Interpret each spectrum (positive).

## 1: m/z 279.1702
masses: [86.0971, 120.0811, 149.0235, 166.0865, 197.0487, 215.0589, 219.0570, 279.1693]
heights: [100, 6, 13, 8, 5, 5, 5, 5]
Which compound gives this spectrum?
Likely formula C15H22N2O3 ([M+H]+, ion C15H23N2O3+). Confidence 0.98. Retention 244 s.
Possible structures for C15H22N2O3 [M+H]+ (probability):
- H-Ile-Phe, CCC(C)C(N)C(=O)NC(Cc1ccccc1)C(=O)O: 0.17
- H-Leu-Phe-OH, CC(C)CC(N)C(=O)NC(Cc1ccccc1)C(=O)O: 0.06
- none of these: 0.77
Peak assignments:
- 279.1693 = precursor
- 166.0865 = C9H12NO2+
- 149.0235 = C8H5O3+
- 120.0811 = C8H10N+
- 86.0971 = C5H12N+

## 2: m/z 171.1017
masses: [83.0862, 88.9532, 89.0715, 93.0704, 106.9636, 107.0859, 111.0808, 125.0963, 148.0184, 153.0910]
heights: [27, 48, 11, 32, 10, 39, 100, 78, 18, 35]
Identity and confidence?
Composition C9H15O3+; not identified further. Possibly formed in the source. Confidence 1.00. Retention 250 s.
Peak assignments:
- 153.0910 = C9H13O2+ (loss of H2O)
- 125.0963 = C8H13O+ (loss of CH2O2)
- 111.0808 = C7H11O+ (loss of C2H4O2)
- 107.0859 = C8H11+ (loss of CH2O2 + H2O)
- 93.0704 = C7H9+ (loss of C2H6O3)
- 83.0862 = C6H11+ (loss of C3H4O3)

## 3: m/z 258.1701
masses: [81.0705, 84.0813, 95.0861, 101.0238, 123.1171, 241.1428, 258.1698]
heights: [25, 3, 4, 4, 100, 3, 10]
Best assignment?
Likely formula C13H20O4 ([M+NH4]+, ion C13H24NO4+). Confidence 0.81. Retention 253 s.
Peak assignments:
- 258.1698 = precursor
- 123.1171 = C9H15+
- 95.0861 = C7H11+
- 81.0705 = C6H9+

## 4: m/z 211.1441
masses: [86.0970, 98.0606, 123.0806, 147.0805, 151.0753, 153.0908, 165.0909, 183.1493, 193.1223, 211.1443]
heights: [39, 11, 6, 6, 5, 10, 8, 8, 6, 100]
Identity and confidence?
Ion formula probably C11H19N2O2+. Confidence 0.85. Retention 256 s.
Peak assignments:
- 211.1443 = precursor
- 183.1493 = C10H19N2O+ (loss of CO)
- 165.0909 = C10H13O2+ (loss of CH6N2)
- 153.0908 = C9H13O2+ (loss of C2H6N2)
- 151.0753 = C9H11O2+ (loss of C2H8N2)
- 147.0805 = C10H11O+ (loss of CH8N2O)
- 123.0806 = C8H11O+ (loss of C3H8N2O)
- 98.0606 = C5H8NO+
- 86.0970 = C5H12N+

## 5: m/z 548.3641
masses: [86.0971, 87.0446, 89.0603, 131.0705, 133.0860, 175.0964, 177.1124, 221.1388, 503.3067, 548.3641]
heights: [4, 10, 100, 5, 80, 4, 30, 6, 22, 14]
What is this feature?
Likely formula C24H50O12 ([M+NH4]+, ion C24H54NO12+). Likely class: Organooxygen compounds. Confidence 0.93. Retention 257 s.
Possible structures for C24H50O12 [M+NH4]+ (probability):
- CCOCCOCCOCCOCCOCCOCCOCCOCCOCCOCCOCCO (in silico): 0.13
- none of these: 0.87
Peak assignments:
- 548.3641 = precursor
- 503.3067 = C22H47O12+ (loss of C2H7N)
- 221.1388 = C10H21O5+
- 177.1124 = C8H17O4+
- 133.0860 = C6H13O3+
- 131.0705 = C6H11O3+
- 89.0603 = C4H9O2+
- 87.0446 = C4H7O2+

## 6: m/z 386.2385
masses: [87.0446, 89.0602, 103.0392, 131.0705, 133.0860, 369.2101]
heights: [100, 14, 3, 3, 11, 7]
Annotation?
Likely formula C16H32O9 ([M+NH4]+, ion C16H36NO9+). Confidence 1.00. Retention 261 s.
Possible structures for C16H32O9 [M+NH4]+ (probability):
- CC(=O)OCCOCCOCCOCCOCCOCCOCCO (in silico): 0.07
- COC(=O)CCOCCOCCOCCOCCOCCOCCO: 0.03
- none of these: 0.90
Peak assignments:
- 133.0860 = C6H13O3+
- 89.0602 = C4H9O2+
- 87.0446 = C4H7O2+

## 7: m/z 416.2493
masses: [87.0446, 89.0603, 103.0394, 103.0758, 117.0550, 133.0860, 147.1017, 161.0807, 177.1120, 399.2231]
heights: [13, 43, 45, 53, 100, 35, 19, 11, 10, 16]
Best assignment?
Likely formula C17H34O10 ([M+NH4]+, ion C17H38NO10+). Confidence 0.94. Retention 261 s.
Peak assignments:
- 399.2231 = C17H35O10+ (loss of NH3)
- 177.1120 = C8H17O4+
- 161.0807 = C7H13O4+
- 147.1017 = C7H15O3+
- 133.0860 = C6H13O3+
- 117.0550 = C5H9O3+
- 103.0758 = C5H11O2+
- 103.0394 = C4H7O3+
- 89.0603 = C4H9O2+
- 87.0446 = C4H7O2+

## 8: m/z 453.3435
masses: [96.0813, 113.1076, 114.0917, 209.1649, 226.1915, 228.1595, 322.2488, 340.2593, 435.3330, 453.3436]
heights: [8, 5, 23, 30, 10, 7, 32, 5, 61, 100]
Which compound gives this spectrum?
Composition C24H45N4O4+; not identified further. Confidence 0.99. Retention 266 s.
Peak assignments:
- 453.3436 = precursor
- 435.3330 = C24H43N4O3+ (loss of H2O)
- 340.2593 = C18H34N3O3+
- 322.2488 = C18H32N3O2+
- 228.1595 = C12H22NO3+
- 226.1915 = C12H24N3O+
- 209.1649 = C12H21N2O+
- 114.0917 = C6H12NO+
- 113.1076 = C6H13N2+
- 96.0813 = C6H10N+

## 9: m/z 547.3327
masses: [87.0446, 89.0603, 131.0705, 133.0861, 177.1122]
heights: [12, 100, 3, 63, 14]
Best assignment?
Composition C24H51O13+; not identified further. Confidence 0.99. Retention 267 s.
Peak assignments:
- 177.1122 = C8H17O4+
- 133.0861 = C6H13O3+
- 89.0603 = C4H9O2+
- 87.0446 = C4H7O2+

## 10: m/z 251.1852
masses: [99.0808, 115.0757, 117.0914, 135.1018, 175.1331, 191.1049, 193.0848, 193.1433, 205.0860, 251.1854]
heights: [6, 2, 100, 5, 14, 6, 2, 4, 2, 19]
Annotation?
Likely formula C12H26O5 ([M+H]+, ion C12H27O5+). Confidence 0.98. Retention 268 s.
Possible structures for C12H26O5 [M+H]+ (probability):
- CC(O)COCC(C)OC(C)COCC(C)O: 0.29
- Tetrapropylene glycol, CC(O)COC(C)COC(C)COC(C)CO: 0.18
- CC(O)COC(C)COCC(C)OCC(C)O: 0.17
- 1-[2-[2-(2-hydroxypropoxy)propoxy]propoxy]propan-2-ol, CC(O)COCC(C)OCC(C)OCC(C)O: 0.09
- 3-[3-[3-(3-hydroxypropoxy)propoxy]propoxy]propan-1-ol, OCCCOCCCOCCCOCCCO: 0.09
- none of these: 0.18
Peak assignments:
- 251.1854 = precursor
- 175.1331 = C9H19O3+ (loss of C3H8O2)
- 135.1018 = C6H15O3+
- 117.0914 = C6H13O2+
- 99.0808 = C6H11O+

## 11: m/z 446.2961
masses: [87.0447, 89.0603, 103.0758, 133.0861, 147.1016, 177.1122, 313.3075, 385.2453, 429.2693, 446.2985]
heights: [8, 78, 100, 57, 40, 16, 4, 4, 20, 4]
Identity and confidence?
Likely formula C19H40O10 ([M+NH4]+, ion C19H44NO10+). Confidence 0.98. Retention 268 s.
Possible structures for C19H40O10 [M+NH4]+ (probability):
- nonaethylene glycol monomethyl ether, COCCOCCOCCOCCOCCOCCOCCOCCOCCO: 0.50
- none of these: 0.50
Peak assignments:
- 446.2985 = precursor
- 429.2693 = C19H41O10+ (loss of NH3)
- 177.1122 = C8H17O4+
- 147.1016 = C7H15O3+
- 133.0861 = C6H13O3+
- 103.0758 = C5H11O2+
- 89.0603 = C4H9O2+
- 87.0447 = C4H7O2+

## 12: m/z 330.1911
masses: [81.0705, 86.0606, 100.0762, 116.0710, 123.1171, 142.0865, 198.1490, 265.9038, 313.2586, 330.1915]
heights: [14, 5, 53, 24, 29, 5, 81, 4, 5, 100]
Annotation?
Composition C16H28NO6+; not identified further. Confidence 0.91. Retention 269 s.
Peak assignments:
- 330.1915 = precursor
- 198.1490 = C11H20NO2+
- 142.0865 = C7H12NO2+
- 123.1171 = C9H15+
- 116.0710 = C5H10NO2+
- 100.0762 = C5H10NO+
- 86.0606 = C4H8NO+
- 81.0705 = C6H9+

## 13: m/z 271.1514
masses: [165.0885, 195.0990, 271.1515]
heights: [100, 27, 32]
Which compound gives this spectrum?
Composition C10H19N6O3+; not identified further. This ion alone may not settle the call. Confidence 0.92. Retention 269 s.
Peak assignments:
- 271.1515 = precursor
- 195.0990 = C7H11N6O+ (loss of C3H8O2)
- 165.0885 = C6H9N6+

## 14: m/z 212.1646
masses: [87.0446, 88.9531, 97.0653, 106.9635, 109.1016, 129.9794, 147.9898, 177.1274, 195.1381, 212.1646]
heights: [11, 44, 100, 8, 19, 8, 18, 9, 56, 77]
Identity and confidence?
Composition C12H22NO2+; not identified further. Confidence 0.99. Retention 270 s.
Peak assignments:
- 212.1646 = precursor
- 195.1381 = C12H19O2+ (loss of NH3)
- 177.1274 = C12H17O+ (loss of H2O + NH3)
- 109.1016 = C8H13+
- 97.0653 = C6H9O+
- 87.0446 = C4H7O2+

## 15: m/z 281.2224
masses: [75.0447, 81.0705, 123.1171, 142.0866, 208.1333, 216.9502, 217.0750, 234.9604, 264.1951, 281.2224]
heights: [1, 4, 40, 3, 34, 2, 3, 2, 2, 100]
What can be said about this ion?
Likely formula C16H28N2O2 ([M+H]+, ion C16H29N2O2+). Confidence 0.94. Retention 272 s.
Possible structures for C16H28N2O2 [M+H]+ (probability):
- CC(C)C1CC(=O)N(C2CC(C)(C)NC(C)(C)C2)C1=O: 0.23
- CCCC1CC(=O)N(C2CC(C)(C)NC(C)(C)C2)C1=O: 0.08
- none of these: 0.69
Peak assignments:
- 281.2224 = precursor
- 208.1333 = C12H18NO2+ (loss of C4H11N)
- 142.0866 = C7H12NO2+
- 123.1171 = C9H15+
- 81.0705 = C6H9+

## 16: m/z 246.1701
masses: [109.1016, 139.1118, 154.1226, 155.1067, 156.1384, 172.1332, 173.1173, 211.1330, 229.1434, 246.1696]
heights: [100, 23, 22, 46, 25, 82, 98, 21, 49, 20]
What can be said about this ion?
Composition C12H24NO4+; not identified further. Confidence 1.00. Retention 273 s.
Peak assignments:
- 246.1696 = precursor
- 229.1434 = C12H21O4+ (loss of NH3)
- 211.1330 = C12H19O3+ (loss of H2O + NH3)
- 173.1173 = C9H17O3+ (loss of C3H7NO)
- 172.1332 = C9H18NO2+ (loss of C3H6O2)
- 156.1384 = C9H18NO+ (loss of C3H6O3)
- 155.1067 = C9H15O2+ (loss of C3H9NO2)
- 154.1226 = C9H16NO+ (loss of C3H8O3)
- 139.1118 = C9H15O+
- 109.1016 = C8H13+

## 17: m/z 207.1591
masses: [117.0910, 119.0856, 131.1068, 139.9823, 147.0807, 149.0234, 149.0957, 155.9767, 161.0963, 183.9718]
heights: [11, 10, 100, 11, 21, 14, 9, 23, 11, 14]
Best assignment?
Likely formula C10H22O4 ([M+H]+, ion C10H23O4+). Confidence 0.96. Retention 277 s.
Peak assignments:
- 131.1068 = C7H15O2+ (loss of C3H8O2)
- 119.0856 = C9H11+ (loss of CH12O4)
- 117.0910 = C6H13O2+ (loss of C4H10O2)

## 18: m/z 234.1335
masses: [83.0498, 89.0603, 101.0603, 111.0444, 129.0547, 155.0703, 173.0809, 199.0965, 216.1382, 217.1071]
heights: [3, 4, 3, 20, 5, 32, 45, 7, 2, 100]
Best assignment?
Composition C10H20NO5+; not identified further. Confidence 1.00. Retention 277 s.
Peak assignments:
- 217.1071 = C10H17O5+ (loss of NH3)
- 199.0965 = C10H15O4+ (loss of H2O + NH3)
- 173.0809 = C8H13O4+ (loss of C2H7NO)
- 155.0703 = C8H11O3+ (loss of C2H9NO2)
- 129.0547 = C6H9O3+
- 111.0444 = C6H7O2+

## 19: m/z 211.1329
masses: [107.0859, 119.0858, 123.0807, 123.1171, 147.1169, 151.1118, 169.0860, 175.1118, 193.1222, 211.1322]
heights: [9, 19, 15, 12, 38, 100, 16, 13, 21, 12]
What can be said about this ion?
Composition C12H19O3+; not identified further. Confidence 1.00. Retention 279 s.
Peak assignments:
- 211.1322 = precursor
- 193.1222 = C12H17O2+ (loss of H2O)
- 175.1118 = C12H15O+ (loss of 2 H2O)
- 169.0860 = C9H13O3+ (loss of C3H6)
- 151.1118 = C10H15O+ (loss of C2H4O2)
- 147.1169 = C11H15+ (loss of CH2O2 + H2O)
- 123.1171 = C9H15+ (loss of C3H4O3)
- 123.0807 = C8H11O+ (loss of C4H8O2)
- 119.0858 = C9H11+ (loss of C3H8O3)
- 107.0859 = C8H11+

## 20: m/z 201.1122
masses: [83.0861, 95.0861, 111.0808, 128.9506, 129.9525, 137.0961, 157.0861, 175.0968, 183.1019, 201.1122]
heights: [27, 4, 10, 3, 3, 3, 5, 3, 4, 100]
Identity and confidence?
Composition C10H17O4+; not identified further. Confidence 1.00. Retention 279 s.
Peak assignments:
- 201.1122 = precursor
- 183.1019 = C10H15O3+ (loss of H2O)
- 175.0968 = C8H15O4+ (loss of C2H2)
- 157.0861 = C8H13O3+ (loss of C2H4O)
- 137.0961 = C9H13O+ (loss of CH2O2 + H2O)
- 111.0808 = C7H11O+ (loss of C3H6O3)
- 95.0861 = C7H11+
- 83.0861 = C6H11+

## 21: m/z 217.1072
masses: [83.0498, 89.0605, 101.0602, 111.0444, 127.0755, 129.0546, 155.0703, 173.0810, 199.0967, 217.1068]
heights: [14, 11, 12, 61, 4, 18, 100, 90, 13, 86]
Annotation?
Composition C10H17O5+; not identified further. Confidence 0.99. Retention 281 s.
Peak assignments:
- 217.1068 = precursor
- 199.0967 = C10H15O4+ (loss of H2O)
- 173.0810 = C8H13O4+ (loss of C2H4O)
- 155.0703 = C8H11O3+ (loss of C2H6O2)
- 129.0546 = C6H9O3+ (loss of C4H8O2)
- 127.0755 = C7H11O2+ (loss of C3H6O3)
- 111.0444 = C6H7O2+
- 101.0602 = C5H9O2+
- 89.0605 = C4H9O2+
- 83.0498 = C5H7O+

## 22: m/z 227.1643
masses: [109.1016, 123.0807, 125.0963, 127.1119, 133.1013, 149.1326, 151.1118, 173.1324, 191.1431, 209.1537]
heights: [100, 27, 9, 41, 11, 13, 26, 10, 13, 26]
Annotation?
Composition C13H23O3+; not identified further. Confidence 1.00. Retention 291 s.
Peak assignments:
- 209.1537 = C13H21O2+ (loss of H2O)
- 191.1431 = C13H19O+ (loss of 2 H2O)
- 173.1324 = C13H17+ (loss of 3 H2O)
- 151.1118 = C10H15O+ (loss of C3H8O2)
- 149.1326 = C11H17+ (loss of C2H6O3)
- 133.1013 = C10H13+ (loss of C3H10O3)
- 127.1119 = C8H15O+
- 125.0963 = C8H13O+
- 123.0807 = C8H11O+
- 109.1016 = C8H13+

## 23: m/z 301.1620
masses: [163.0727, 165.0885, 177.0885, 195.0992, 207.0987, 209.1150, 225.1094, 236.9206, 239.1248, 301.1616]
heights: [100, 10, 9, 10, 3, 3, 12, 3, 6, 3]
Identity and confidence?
Likely formula C11H20N6O4 ([M+H]+, ion C11H21N6O4+). Confidence 0.94. Retention 295 s.
Possible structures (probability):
- COCNc1nc(N(CO)COC)nc(N(CO)COC)n1 as [M+H-H2O]+: 0.18
- COCNc1nc(NC(C)=O)nc(N(COC)COC)n1 as [M+H]+: 0.07
- COCN(CO)c1nc(NCO)nc(N(COC)COC)n1 as [M+H-H2O]+: 0.06
- COCNc1nc(N(C)COC)nc(N(C=O)COC)n1 as [M+H]+: 0.04
- none of these: 0.65
Peak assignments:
- 301.1616 = precursor
- 239.1248 = C9H15N6O2+ (loss of C2H6O2)
- 225.1094 = C8H13N6O2+ (loss of C3H8O2)
- 195.0992 = C7H11N6O+
- 165.0885 = C6H9N6+
- 163.0727 = C6H7N6+

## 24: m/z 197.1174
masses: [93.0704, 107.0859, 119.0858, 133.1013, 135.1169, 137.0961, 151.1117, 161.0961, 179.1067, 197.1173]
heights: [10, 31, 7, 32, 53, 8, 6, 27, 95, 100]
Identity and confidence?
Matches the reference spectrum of Loliolide. Formula C11H16O3, ion [M+H]+, structure CC1(C)CC(O)CC2(C)OC(=O)C=C12. Retention 296 s.
Peak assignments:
- 197.1173 = precursor
- 179.1067 = C11H15O2+ (loss of H2O)
- 161.0961 = C11H13O+ (loss of 2 H2O)
- 151.1117 = C10H15O+ (loss of CH2O2)
- 137.0961 = C9H13O+ (loss of C2H4O2)
- 135.1169 = C10H15+ (loss of CH2O3)
- 133.1013 = C10H13+ (loss of CH2O2 + H2O)
- 119.0858 = C9H11+ (loss of C2H6O3)
- 107.0859 = C8H11+ (loss of C3H6O3)
- 93.0704 = C7H9+

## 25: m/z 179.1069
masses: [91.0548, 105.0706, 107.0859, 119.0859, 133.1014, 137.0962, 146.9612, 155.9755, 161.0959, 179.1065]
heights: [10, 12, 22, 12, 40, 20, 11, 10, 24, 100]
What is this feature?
Composition C11H15O2+; not identified further. Confidence 1.00. Retention 298 s.
Peak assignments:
- 179.1065 = precursor
- 161.0959 = C11H13O+ (loss of H2O)
- 137.0962 = C9H13O+ (loss of C2H2O)
- 133.1014 = C10H13+ (loss of CH2O2)
- 119.0859 = C9H11+ (loss of C2H4O2)
- 107.0859 = C8H11+ (loss of C3H4O2)
- 105.0706 = C8H9+ (loss of C3H6O2)
- 91.0548 = C7H7+ (loss of C4H8O2)

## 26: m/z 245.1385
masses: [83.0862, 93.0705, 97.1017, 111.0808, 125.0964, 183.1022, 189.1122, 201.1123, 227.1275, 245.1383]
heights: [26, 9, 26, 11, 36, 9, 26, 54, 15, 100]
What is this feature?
Composition C12H21O5+; not identified further. Confidence 0.99. Retention 302 s.
Peak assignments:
- 245.1383 = precursor
- 227.1275 = C12H19O4+ (loss of H2O)
- 201.1123 = C10H17O4+ (loss of C2H4O)
- 189.1122 = C9H17O4+ (loss of C3H4O)
- 183.1022 = C10H15O3+ (loss of C2H6O2)
- 125.0964 = C8H13O+
- 111.0808 = C7H11O+
- 97.1017 = C7H13+
- 93.0705 = C7H9+
- 83.0862 = C6H11+

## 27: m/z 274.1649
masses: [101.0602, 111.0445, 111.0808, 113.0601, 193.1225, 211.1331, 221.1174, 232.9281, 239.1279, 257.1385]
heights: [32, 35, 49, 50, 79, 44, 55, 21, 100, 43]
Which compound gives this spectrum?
Composition C13H24NO5+; not identified further. Confidence 1.00. Retention 302 s.
Peak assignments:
- 257.1385 = C13H21O5+ (loss of NH3)
- 239.1279 = C13H19O4+ (loss of H2O + NH3)
- 221.1174 = C13H17O3+ (loss of 2 H2O + NH3)
- 211.1331 = C12H19O3+ (loss of CH5NO2)
- 193.1225 = C12H17O2+ (loss of CH7NO3)
- 113.0601 = C6H9O2+
- 111.0808 = C7H11O+
- 111.0445 = C6H7O2+
- 101.0602 = C5H9O2+

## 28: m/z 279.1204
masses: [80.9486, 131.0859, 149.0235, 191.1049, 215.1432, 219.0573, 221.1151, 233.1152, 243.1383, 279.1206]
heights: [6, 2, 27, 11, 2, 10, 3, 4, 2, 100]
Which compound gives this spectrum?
Likely formula C13H20O5 ([M+Na]+, ion C13H20NaO5+). This ion alone may not settle the call. Confidence 0.92. Retention 305 s.
Peak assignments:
- 279.1206 = precursor
- 233.1152 = C12H18NaO3+ (loss of CH2O2)
- 221.1151 = C11H18NaO3+ (loss of C2H2O2)
- 191.1049 = C10H16NaO2+ (loss of C3H4O3)
- 149.0235 = C8H5O3+
- 131.0859 = C10H11+

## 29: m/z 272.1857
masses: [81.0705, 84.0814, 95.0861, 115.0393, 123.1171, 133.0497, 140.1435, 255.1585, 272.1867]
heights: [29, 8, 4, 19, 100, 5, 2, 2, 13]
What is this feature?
Composition C14H26NO4+; not identified further. Confidence 1.00. Retention 308 s.
Peak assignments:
- 272.1867 = precursor
- 133.0497 = C5H9O4+
- 123.1171 = C9H15+
- 115.0393 = C5H7O3+
- 95.0861 = C7H11+
- 84.0814 = C5H10N+
- 81.0705 = C6H9+

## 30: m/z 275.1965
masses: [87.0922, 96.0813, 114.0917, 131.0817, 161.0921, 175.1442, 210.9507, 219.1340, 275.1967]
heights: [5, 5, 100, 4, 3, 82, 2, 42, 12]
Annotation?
Likely formula C13H26N2O4 ([M+H]+, ion C13H27N2O4+). Confidence 0.91. Retention 312 s.
Peak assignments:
- 275.1967 = precursor
- 219.1340 = C9H19N2O4+ (loss of C4H8)
- 175.1442 = C8H19N2O2+
- 114.0917 = C6H12NO+
- 96.0813 = C6H10N+
- 87.0922 = C4H11N2+

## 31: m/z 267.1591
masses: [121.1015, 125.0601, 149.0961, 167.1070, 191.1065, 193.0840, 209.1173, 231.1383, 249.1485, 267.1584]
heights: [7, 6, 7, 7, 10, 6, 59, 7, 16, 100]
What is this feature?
Composition C15H23O4+; not identified further. Confidence 1.00. Retention 314 s.
Peak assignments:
- 267.1584 = precursor
- 249.1485 = C15H21O3+ (loss of H2O)
- 231.1383 = C15H19O2+ (loss of 2 H2O)
- 209.1173 = C12H17O3+ (loss of C3H6O)
- 191.1065 = C12H15O2+ (loss of C3H8O2)
- 167.1070 = C10H15O2+
- 149.0961 = C10H13O+
- 125.0601 = C7H9O2+
- 121.1015 = C9H13+

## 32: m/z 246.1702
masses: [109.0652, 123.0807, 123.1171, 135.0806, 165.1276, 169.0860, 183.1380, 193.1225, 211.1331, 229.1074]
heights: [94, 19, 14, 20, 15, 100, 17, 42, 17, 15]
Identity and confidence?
Composition C12H24NO4+; not identified further. Confidence 1.00. Retention 314 s.
Peak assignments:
- 211.1331 = C12H19O3+ (loss of H2O + NH3)
- 193.1225 = C12H17O2+ (loss of 2 H2O + NH3)
- 183.1380 = C11H19O2+ (loss of CH5NO2)
- 169.0860 = C9H13O3+ (loss of C3H11NO)
- 165.1276 = C11H17O+ (loss of CH7NO3)
- 135.0806 = C9H11O+
- 123.1171 = C9H15+
- 123.0807 = C8H11O+
- 109.0652 = C7H9O+

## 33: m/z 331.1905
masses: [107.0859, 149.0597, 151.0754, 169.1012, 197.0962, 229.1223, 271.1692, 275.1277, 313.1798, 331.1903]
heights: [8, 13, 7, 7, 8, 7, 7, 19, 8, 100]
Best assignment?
Composition C20H27O4+; not identified further. Confidence 0.99. Retention 317 s.
Peak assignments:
- 331.1903 = precursor
- 313.1798 = C20H25O3+ (loss of H2O)
- 275.1277 = C16H19O4+ (loss of C4H8)
- 271.1692 = C18H23O2+ (loss of C2H4O2)
- 229.1223 = C15H17O2+
- 197.0962 = C14H13O+
- 169.1012 = C13H13+
- 151.0754 = C9H11O2+
- 149.0597 = C9H9O2+
- 107.0859 = C8H11+

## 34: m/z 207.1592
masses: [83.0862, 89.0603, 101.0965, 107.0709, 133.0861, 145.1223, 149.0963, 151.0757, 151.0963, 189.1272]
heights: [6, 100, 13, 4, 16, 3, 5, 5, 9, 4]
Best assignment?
C10H22O4, seen as [M+H]+; assigned to Triethylene glycol monobutyl ether, CCCCOCCOCCOCCO. Likely class: Organooxygen compounds. Confidence 0.96. Retention 317 s.
Possible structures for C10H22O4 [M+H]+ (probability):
- Triethylene glycol monobutyl ether, CCCCOCCOCCOCCO: 0.96
- none of these: 0.04
Peak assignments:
- 151.0963 = C6H15O4+ from *OCCOCCOCCO
- 133.0861 = C6H13O3+ from *CCOCCOCCO
- 107.0709 = C4H11O3+ from *OCCOCCO
- 101.0965 = C6H13O+ from *CCOCCCC
- 89.0603 = C4H9O2+ from *CCOCCO
- 83.0862 = C6H11+

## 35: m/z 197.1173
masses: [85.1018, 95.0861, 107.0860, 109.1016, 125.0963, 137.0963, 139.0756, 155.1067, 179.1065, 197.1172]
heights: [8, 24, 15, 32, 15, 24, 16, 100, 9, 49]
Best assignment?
Composition C11H17O3+; not identified further. Confidence 1.00. Retention 320 s.
Peak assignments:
- 197.1172 = precursor
- 179.1065 = C11H15O2+ (loss of H2O)
- 155.1067 = C9H15O2+ (loss of C2H2O)
- 139.0756 = C8H11O2+ (loss of C3H6O)
- 137.0963 = C9H13O+ (loss of C2H4O2)
- 125.0963 = C8H13O+ (loss of C3H4O2)
- 109.1016 = C8H13+ (loss of C3H4O3)
- 107.0860 = C8H11+ (loss of C3H6O3)
- 95.0861 = C7H11+
- 85.1018 = C6H13+

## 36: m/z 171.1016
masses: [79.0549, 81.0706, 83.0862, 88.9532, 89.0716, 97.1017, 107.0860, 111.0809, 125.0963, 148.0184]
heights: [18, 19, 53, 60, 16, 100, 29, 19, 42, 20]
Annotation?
Composition C9H15O3+; not identified further. Confidence 1.00. Retention 321 s.
Possible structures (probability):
- Azelaic acid, O=C(O)CCCCCCCC(=O)O as [M+H-H2O]+: 0.21
- oxecane-2,10-dione, O=C1CCCCCCCC(=O)O1 as [M+H]+: 0.06
- none of these: 0.73
Peak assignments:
- 125.0963 = C8H13O+ (loss of CH2O2)
- 111.0809 = C7H11O+ (loss of C2H4O2)
- 107.0860 = C8H11+ (loss of CH2O2 + H2O)
- 97.1017 = C7H13+ (loss of C2H2O3)
- 83.0862 = C6H11+ (loss of C3H4O3)
- 81.0706 = C6H9+ (loss of C3H6O3)
- 79.0549 = C6H7+ (loss of C3H8O3)

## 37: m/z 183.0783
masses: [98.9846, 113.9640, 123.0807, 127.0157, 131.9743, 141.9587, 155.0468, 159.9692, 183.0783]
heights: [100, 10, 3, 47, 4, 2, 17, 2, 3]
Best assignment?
C6H15O4P, seen as [M+H]+; assigned to Triethyl phosphate, CCOP(=O)(OCC)OCC. Confidence 0.98. Retention 322 s.
Possible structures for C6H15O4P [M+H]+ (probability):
- Triethyl phosphate, CCOP(=O)(OCC)OCC: 0.98
- none of these: 0.02
Peak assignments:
- 183.0783 = precursor
- 155.0468 = C4H12O4P+ (loss of C2H4)
- 127.0157 = C2H8O4P+ (loss of C4H8)
- 98.9846 = H4O4P+ (loss of C6H12)

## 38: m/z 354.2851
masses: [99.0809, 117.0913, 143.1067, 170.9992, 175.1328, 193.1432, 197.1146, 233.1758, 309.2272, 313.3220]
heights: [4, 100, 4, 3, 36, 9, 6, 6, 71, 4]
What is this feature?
Likely formula C17H36O6 ([M+NH4]+, ion C17H40NO6+). Likely class: Organooxygen compounds. Confidence 0.97. Retention 326 s.
Possible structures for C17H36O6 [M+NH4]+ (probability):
- CCOCC(C)OCC(C)OCC(C)OCC(C)OCC(C)O: 0.43
- CCOC(C)COC(C)COC(C)COC(C)COC(C)CO: 0.11
- CCOCCCOCCCOCCCOCCCOCCCO (in silico): 0.03
- none of these: 0.43
Peak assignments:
- 309.2272 = C15H33O6+ (loss of C2H7N)
- 193.1432 = C9H21O4+
- 175.1328 = C9H19O3+
- 143.1067 = C8H15O2+
- 117.0913 = C6H13O2+
- 99.0809 = C6H11O+

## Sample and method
Sample origin: Pseudo-nitzschia pungens
Instrument: Q Exactive
Study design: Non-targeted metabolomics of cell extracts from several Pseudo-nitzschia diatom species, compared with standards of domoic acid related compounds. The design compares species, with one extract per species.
Method: Q Exactive, positive mode, top5 DDA
Material: cell extract
Extract: 20% methanol
Dataset: Pseudonitzschia Cell Extracts 191228
Keywords: Pseudo-Nitzschia, Metabolomics, GNPS
